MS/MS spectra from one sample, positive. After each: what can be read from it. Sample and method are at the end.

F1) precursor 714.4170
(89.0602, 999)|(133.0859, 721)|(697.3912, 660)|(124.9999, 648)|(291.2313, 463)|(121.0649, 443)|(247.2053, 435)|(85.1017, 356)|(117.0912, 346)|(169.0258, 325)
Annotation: Best ion formula, uncertain: C33H65NO13P+. Elutes at 5.1 min.
Annotated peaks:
85.1017: C6H13+
89.0602: C4H9O2+
117.0912: C6H13O2+
121.0649: C8H9O+
124.9999: C2H6O4P+
169.0258: C4H10O5P+
247.2053: C17H27O+
291.2313: C19H31O2+
697.3912: C33H62O13P+ (NH3 lost)
Ranked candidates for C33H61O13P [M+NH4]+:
CCCCCCCCCc1ccc(OCCOCCOCCOCCOCCOCCOCCOCCOCCOP(=O)(O)O)cc1 (0.30)
CCCCCCCCCc1ccccc1OCCOCCOCCOCCOCCOCCOCCOCCOCCOP(=O)(O)O (0.07)
other (0.63)

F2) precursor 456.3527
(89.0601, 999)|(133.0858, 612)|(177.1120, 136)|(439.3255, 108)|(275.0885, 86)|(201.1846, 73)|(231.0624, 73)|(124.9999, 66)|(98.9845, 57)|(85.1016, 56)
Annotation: Likely formula C22H46O8 ([M+NH4]+, ion C22H50NO8+). Class: Organooxygen compounds. Elutes at 4.8 min.
Annotated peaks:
85.1016: C6H13+
89.0601: C4H9O2+
201.1846: C12H25O2+
439.3255: C22H47O8+ (NH3 lost)
Ranked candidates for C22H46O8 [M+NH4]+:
CCCCCCCCOCCOCCOCCOCCOCCOCCOCCO (0.50)
CCCCC(CC)COCCOCCOCCOCCOCCOCCOCCO (0.07)
other (0.43)

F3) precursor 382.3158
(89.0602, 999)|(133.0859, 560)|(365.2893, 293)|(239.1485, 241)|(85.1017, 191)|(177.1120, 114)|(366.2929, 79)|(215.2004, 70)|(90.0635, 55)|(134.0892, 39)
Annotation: Likely formula C19H40O6 ([M+NH4]+, ion C19H44NO6+). Class: Organooxygen compounds. Elutes at 5.1 min.
Annotated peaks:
85.1017: C6H13+
89.0602: C4H9O2+
239.1485: C10H23O6+ (C9H21N lost)
365.2893: C19H41O6+ (NH3 lost)
Ranked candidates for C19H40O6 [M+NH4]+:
3,6,9,12,15-Pentaoxatetracosan-1-ol, CCCCCCCCCOCCOCCOCCOCCOCCO (0.30)
CC(C)CCCCCCOCCOCCOCCOCCOCCO (0.05)
CCCCCC(C)CCOCCOCCOCCOCCOCCO (0.03)
other (0.62)

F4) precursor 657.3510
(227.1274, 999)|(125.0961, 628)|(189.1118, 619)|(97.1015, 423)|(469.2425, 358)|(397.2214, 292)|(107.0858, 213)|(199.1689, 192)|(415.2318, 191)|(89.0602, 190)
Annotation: Likely formula C33H52O13 ([M+H]+, ion C33H53O13+). Class: Carboxylic acids and derivatives. Elutes at 5.0 min.
Annotated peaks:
89.0602: C4H9O2+
97.1015: C7H13+
107.0858: C8H11+
125.0961: C8H13O+
189.1118: C9H17O4+
199.1689: C12H23O2+
227.1274: C12H19O4+
397.2214: C21H33O7+
415.2318: C21H35O8+
469.2425: C24H37O9+ (C9H16O4 lost)

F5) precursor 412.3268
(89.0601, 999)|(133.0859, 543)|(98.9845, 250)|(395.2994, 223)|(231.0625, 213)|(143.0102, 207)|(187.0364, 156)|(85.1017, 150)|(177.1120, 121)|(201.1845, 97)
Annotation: Likely formula C20H42O7 ([M+NH4]+, ion C20H46NO7+). Class: Organooxygen compounds. Elutes at 4.8 min.
Annotated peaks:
85.1017: C6H13+
89.0601: C4H9O2+
201.1845: C12H25O2+
395.2994: C20H43O7+ (NH3 lost)
Ranked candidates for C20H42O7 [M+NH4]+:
CCCCCCCCOCCOCCOCCOCCOCCOCCO (0.38)
CCCCC(CC)COCCOCCOCCOCCOCCOCCO (0.04)
other (0.58)

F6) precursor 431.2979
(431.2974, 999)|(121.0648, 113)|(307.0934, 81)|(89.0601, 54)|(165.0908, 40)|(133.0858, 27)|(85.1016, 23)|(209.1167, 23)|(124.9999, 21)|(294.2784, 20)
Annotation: Likely formula C21H44O7 ([M+Na]+, ion C21H44NaO7+). Another ion of the same compound would help confirm this. Elutes at 5.1 min.
Annotated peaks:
85.1016: C6H13+
89.0601: C4H9O2+
121.0648: C8H9O+
165.0908: C10H13O2+
209.1167: C12H17O3+
431.2974: C21H44NaO7+ (precursor)

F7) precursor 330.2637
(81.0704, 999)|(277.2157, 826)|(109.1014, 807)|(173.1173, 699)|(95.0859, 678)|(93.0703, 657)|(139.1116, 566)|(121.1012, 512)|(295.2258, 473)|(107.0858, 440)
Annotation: Likely formula C18H32O4 ([M+NH4]+, ion C18H36NO4+). Elutes at 4.9 min.
Annotated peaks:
81.0704: C6H9+
93.0703: C7H9+
95.0859: C7H11+
107.0858: C8H11+
109.1014: C8H13+
121.1012: C9H13+
139.1116: C9H15O+ (C9H21NO3 lost)
173.1173: C9H17O3+ (C9H19NO lost)
277.2157: C18H29O2+ (2 H2O + NH3 lost)
295.2258: C18H31O3+ (H2O + NH3 lost)

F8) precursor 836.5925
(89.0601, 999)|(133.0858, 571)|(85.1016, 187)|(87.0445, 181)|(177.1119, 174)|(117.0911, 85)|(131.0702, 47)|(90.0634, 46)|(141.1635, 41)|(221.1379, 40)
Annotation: Likely formula C40H82O16 ([M+NH4]+, ion C40H86NO16+). Elutes at 5.2 min.
Annotated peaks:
85.1016: C6H13+
87.0445: C4H7O2+
89.0601: C4H9O2+
117.0911: C6H13O2+
131.0702: C6H11O3+
141.1635: C10H21+
221.1379: C10H21O5+
Ranked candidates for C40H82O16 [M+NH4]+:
CCCCCCCCCCOCCOCCOCCOCCOCCOCCOCCOCCOCCOCCOCCOCCOCCOCCOCCO (0.43)
other (0.57)

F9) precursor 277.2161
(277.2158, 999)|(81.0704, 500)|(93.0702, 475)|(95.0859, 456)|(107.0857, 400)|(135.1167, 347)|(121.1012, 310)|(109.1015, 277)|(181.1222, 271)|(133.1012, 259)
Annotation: The ion is C18H29O2+. Elutes at 5.0 min.
Annotated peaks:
81.0704: C6H9+ (C12H20O2 lost)
93.0702: C7H9+ (C11H20O2 lost)
95.0859: C7H11+ (C11H18O2 lost)
107.0857: C8H11+ (C10H18O2 lost)
109.1015: C8H13+ (C10H16O2 lost)
121.1012: C9H13+ (C9H16O2 lost)
135.1167: C10H15+ (C8H14O2 lost)
181.1222: C11H17O2+ (C7H12 lost)
277.2158: C18H29O2+ (precursor)

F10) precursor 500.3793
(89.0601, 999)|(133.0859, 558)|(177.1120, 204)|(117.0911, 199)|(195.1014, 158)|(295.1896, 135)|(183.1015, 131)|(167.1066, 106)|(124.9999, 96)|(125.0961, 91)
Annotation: Likely formula C24H50O9 ([M+NH4]+, ion C24H54NO9+). Class: Organooxygen compounds. Elutes at 4.8 min.
Annotated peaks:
89.0601: C4H9O2+
117.0911: C6H13O2+
125.0961: C8H13O+
167.1066: C10H15O2+
183.1015: C10H15O3+
195.1014: C11H15O3+
Ranked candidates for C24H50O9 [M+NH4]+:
CCCCCCCCOCCOCCOCCOCCOCCOCCOCCOCCO (0.37)
other (0.63)

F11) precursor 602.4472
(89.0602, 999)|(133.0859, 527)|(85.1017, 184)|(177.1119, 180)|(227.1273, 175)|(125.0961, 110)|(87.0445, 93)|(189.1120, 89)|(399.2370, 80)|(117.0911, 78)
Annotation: Likely formula C29H60O11 ([M+NH4]+, ion C29H64NO11+). Class: Organooxygen compounds. Elutes at 5.1 min.
Annotated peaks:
85.1017: C6H13+
87.0445: C4H7O2+
89.0602: C4H9O2+
117.0911: C6H13O2+
125.0961: C8H13O+
189.1120: C9H17O4+
227.1273: C12H19O4+
Ranked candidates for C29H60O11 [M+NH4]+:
CCCCCCCCCOCCOCCOCCOCCOCCOCCOCCOCCOCCOCCO (0.49)
other (0.51)

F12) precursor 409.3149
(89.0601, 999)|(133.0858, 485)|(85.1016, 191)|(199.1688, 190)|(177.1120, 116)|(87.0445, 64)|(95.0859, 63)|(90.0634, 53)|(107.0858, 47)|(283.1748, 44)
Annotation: Likely formula C21H44O7 ([M+H]+, ion C21H45O7+). Class: Organooxygen compounds. Elutes at 5.1 min.
Annotated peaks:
85.1016: C6H13+
87.0445: C4H7O2+
89.0601: C4H9O2+
95.0859: C7H11+
107.0858: C8H11+
199.1688: C12H23O2+
283.1748: C12H27O7+ (C9H18 lost)
Ranked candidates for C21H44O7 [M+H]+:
CCCCCCCCCOCCOCCOCCOCCOCCOCCO (0.49)
other (0.51)

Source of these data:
Source given for the study: drinking fountain
Mass spectrometer: Q Exactive
Preparation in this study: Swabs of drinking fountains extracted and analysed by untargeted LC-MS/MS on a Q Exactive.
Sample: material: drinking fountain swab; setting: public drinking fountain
Dataset: Wide MS Course Human Habitat Group 5
